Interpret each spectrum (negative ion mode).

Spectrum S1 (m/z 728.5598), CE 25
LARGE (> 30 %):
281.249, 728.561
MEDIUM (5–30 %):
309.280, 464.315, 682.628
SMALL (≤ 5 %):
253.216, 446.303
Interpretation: Likely formula C41H80NO7P ([M-H]-, ion C41H79NO7P-). (p = 0.99). It comes off at 715 s.
Assigned peaks: m/z 728.561 C41H79NO7P- precursor | m/z 464.315 C23H47NO6P- | m/z 309.280 C20H37O2- | m/z 281.249 C18H33O2-

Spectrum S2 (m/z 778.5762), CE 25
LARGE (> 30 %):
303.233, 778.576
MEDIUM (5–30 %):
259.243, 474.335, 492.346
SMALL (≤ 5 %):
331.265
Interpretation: Likely formula C45H82NO7P ([M-H]-, ion C45H81NO7P-). (p = 0.99). It comes off at 712 s.
Assigned peaks: m/z 778.576 C45H81NO7P- precursor | m/z 492.346 C25H51NO6P- | m/z 474.335 C25H49NO5P- | m/z 303.233 C20H31O2- | m/z 259.243 C19H31-

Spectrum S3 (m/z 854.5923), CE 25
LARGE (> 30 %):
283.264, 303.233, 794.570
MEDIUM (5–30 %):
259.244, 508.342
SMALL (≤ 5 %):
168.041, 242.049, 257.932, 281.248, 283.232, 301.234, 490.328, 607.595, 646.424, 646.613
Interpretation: Fragments are those of a phosphatidylcholine. Mass fits PC 18:0_20:4, C46H84NO8P, as [M+HCOO]-. It comes off at 709 s.
Assigned peaks: m/z 794.570 C45H81NO8P- (loss of C2H4O2) | m/z 303.233 C20H31O2- | m/z 283.264 C18H35O2- | m/z 259.244 C19H31-

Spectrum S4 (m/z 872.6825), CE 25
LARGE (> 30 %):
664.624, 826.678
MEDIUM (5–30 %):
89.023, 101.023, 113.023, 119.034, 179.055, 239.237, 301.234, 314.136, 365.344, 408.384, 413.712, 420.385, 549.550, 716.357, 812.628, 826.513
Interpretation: The ion is C49H94NO11-. (p = 0.97). It comes off at 711 s.
Assigned peaks: m/z 826.678 C48H92NO9- (loss of CH2O2) | m/z 664.624 C42H82NO4- | m/z 420.385 C27H50NO2- | m/z 408.384 C26H50NO2- | m/z 239.237 C16H31O- | m/z 101.023 C4H5O3-

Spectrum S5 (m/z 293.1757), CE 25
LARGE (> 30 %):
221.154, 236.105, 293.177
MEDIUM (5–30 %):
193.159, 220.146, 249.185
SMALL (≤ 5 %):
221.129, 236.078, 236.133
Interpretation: The ion is C17H25O4-. (p = 1.00). It comes off at 708 s.
Assigned peaks: m/z 293.177 C17H25O4- precursor | m/z 249.185 C16H25O2- (loss of CO2) | m/z 236.105 C13H16O4-• | m/z 221.154 C14H21O2- (loss of C3H4O2) | m/z 220.146 C14H20O2-• | m/z 193.159 C13H21O-

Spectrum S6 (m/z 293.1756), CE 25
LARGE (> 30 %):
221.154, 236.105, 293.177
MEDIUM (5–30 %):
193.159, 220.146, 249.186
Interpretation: Likely formula C17H26O4 ([M-H]-, ion C17H25O4-). (p = 0.98). It comes off at 716 s.
Assigned peaks: m/z 293.177 C17H25O4- precursor | m/z 249.186 C16H25O2- (loss of CO2) | m/z 236.105 C13H16O4-• | m/z 221.154 C14H21O2- (loss of C3H4O2) | m/z 220.146 C14H20O2-• | m/z 193.159 C13H21O-
Possible structures for C17H26O4 [M-H]- (probability): CC(C)(C)C1=CC(O)(CCC(=O)O)C=C(C(C)(C)C)C1=O, p=37% | CCOC(=O)C1=CC(O)(C(C)(C)C)C(=O)C(C(C)(C)C)=C1, p=4% | (3,5-ditert-butyl-4-hydroxyphenyl) 3-hydroxypropanoate, CC(C)(C)c1cc(OC(=O)CCO)cc(C(C)(C)C)c1O, p=4% | not listed, p=55%

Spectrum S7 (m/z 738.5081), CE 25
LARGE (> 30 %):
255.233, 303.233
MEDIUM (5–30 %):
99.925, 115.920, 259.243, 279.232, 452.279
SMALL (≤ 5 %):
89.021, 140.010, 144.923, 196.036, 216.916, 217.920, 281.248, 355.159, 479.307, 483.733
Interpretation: Fragments are those of a phosphatidylethanolamine. Mass fits PE 16:0_20:4, C41H74NO8P, as [M-H]-. It comes off at 717 s.
Assigned peaks: m/z 303.233 C20H31O2- | m/z 259.243 C19H31- | m/z 255.233 C16H31O2-

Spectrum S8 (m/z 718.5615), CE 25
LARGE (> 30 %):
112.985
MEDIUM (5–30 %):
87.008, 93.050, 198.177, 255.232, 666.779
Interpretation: Unknown. It comes off at 710 s.

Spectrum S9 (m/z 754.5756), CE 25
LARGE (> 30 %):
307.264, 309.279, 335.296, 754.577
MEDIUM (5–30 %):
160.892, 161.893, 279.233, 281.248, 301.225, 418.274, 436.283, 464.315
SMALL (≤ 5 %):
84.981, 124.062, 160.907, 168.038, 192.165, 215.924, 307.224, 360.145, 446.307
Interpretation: Likely formula C43H82NO7P ([M-H]-, ion C43H81NO7P-). (p = 0.96). It comes off at 716 s.
Assigned peaks: m/z 754.577 C43H81NO7P- precursor | m/z 464.315 C23H47NO6P- | m/z 436.283 C21H43NO6P- | m/z 335.296 C22H39O2- | m/z 309.279 C20H37O2- | m/z 307.264 C20H35O2- | m/z 281.248 C18H33O2- | m/z 279.233 C18H31O2-

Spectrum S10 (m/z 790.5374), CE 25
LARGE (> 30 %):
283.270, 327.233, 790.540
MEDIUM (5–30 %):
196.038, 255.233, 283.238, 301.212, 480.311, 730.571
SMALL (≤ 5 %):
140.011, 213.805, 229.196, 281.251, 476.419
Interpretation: Likely formula C45H78NO8P ([M-H]-, ion C45H77NO8P-). (p = 0.98). It comes off at 711 s.
Assigned peaks: m/z 790.540 C45H77NO8P- precursor | m/z 480.311 C30H42NO4- | m/z 327.233 C22H31O2- | m/z 255.233 C16H31O2- | m/z 229.196 C17H25- | m/z 196.038 C5H11NO5P- | m/z 140.011 C2H7NO4P-

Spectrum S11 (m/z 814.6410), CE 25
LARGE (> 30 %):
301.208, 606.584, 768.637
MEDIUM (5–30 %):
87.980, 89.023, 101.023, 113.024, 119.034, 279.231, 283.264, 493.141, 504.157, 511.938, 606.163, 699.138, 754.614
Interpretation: The ion is C46H88NO10-. (p = 1.00). It comes off at 713 s.
Assigned peaks: m/z 768.637 C45H86NO8- (loss of CH2O2) | m/z 606.584 C39H76NO3- | m/z 283.264 C18H35O2- | m/z 113.024 C5H5O3-

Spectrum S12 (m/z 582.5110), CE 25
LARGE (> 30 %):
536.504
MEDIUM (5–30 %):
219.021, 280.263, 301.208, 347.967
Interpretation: The ion is C35H68NO5-. (p = 1.00). It comes off at 717 s.
Assigned peaks: m/z 536.504 C34H66NO3- (loss of CH2O2)

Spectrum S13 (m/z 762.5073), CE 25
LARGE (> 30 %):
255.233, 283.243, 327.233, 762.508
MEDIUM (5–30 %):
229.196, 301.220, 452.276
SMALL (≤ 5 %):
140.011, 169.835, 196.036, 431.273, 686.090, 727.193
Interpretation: Head-group and chain ions give phosphatidylethanolamine: PE 16:0_22:6, C43H74NO8P, [M-H]-. It comes off at 712 s.
Assigned peaks: m/z 762.508 C43H73NO8P- precursor | m/z 327.233 C22H31O2- | m/z 283.243 C21H31- | m/z 255.233 C16H31O2- | m/z 229.196 C17H25- | m/z 140.011 C2H7NO4P-

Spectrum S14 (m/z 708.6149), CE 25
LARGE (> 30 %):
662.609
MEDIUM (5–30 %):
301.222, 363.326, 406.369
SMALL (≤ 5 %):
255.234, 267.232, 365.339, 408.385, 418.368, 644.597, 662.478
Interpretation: The ion is C43H82NO6-. (p = 0.99). It comes off at 711 s.
Assigned peaks: m/z 662.609 C42H80NO4- (loss of CH2O2) | m/z 418.368 C27H48NO2- | m/z 406.369 C26H48NO2- | m/z 363.326 C24H43O2-

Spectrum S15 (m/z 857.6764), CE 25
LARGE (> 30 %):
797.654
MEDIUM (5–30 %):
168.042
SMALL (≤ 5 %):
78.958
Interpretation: Lipid SM 42:2;O2 (C47H93N2O6P, [M+HCOO]-); chains and positions are not fixed. (p = 1.00). It comes off at 708 s.
Assigned peaks: m/z 797.654 C46H90N2O6P- (loss of C2H4O2) | m/z 168.042 C4H11NO4P-

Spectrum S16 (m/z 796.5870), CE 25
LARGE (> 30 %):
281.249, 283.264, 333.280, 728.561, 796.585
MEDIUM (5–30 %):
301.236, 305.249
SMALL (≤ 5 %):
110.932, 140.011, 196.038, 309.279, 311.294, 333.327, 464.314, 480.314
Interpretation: PE 18:0_22:3, C45H84NO8P, [M-H]-; phosphatidylethanolamine by its class-specific fragments. It comes off at 710 s.
Assigned peaks: m/z 796.585 C45H83NO8P- precursor | m/z 728.561 C41H79NO7P- (loss of C4H4O) | m/z 464.314 C23H47NO6P- | m/z 333.280 C22H37O2- | m/z 305.249 C20H33O2- | m/z 283.264 C18H35O2- | m/z 281.249 C18H33O2-

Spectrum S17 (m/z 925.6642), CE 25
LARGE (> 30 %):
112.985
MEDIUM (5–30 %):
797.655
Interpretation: The ion is C49H95N2NaO10P-. Another ion of the same compound would help confirm this. (p = 0.97). It comes off at 710 s.
Assigned peaks: m/z 797.655 C46H90N2O6P- | m/z 112.985 C2H2NaO4-

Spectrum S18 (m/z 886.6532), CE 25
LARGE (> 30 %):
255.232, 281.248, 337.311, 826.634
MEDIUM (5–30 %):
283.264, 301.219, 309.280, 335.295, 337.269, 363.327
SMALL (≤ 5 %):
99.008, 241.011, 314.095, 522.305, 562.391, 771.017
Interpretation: [M+HCOO]- of PC 40:2, C48H92NO8P (rule-based lipid annotation). It comes off at 717 s.
Assigned peaks: m/z 826.634 C47H89NO8P- (loss of C2H4O2) | m/z 363.327 C24H43O2- | m/z 337.311 C22H41O2- | m/z 335.295 C22H39O2- | m/z 314.095 C17H17NO3P- | m/z 309.280 C20H37O2- | m/z 283.264 C18H35O2- | m/z 281.248 C18H33O2- | m/z 255.232 C16H31O2-

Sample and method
Instrument: Thermo Q Exactive Plus Orbitrap
Study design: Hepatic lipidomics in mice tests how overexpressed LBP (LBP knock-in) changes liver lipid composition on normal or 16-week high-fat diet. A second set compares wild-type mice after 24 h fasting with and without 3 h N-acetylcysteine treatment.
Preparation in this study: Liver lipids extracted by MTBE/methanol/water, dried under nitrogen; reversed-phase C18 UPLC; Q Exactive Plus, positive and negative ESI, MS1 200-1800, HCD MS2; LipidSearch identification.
Run type: pooled QC
Method: negative mode, reversed phase C18
This injection: material: Liver; chromatography: Reversed phase; ACQUITY UPLC CSH C18 (100 x 2.1mm,1.7um)
Title: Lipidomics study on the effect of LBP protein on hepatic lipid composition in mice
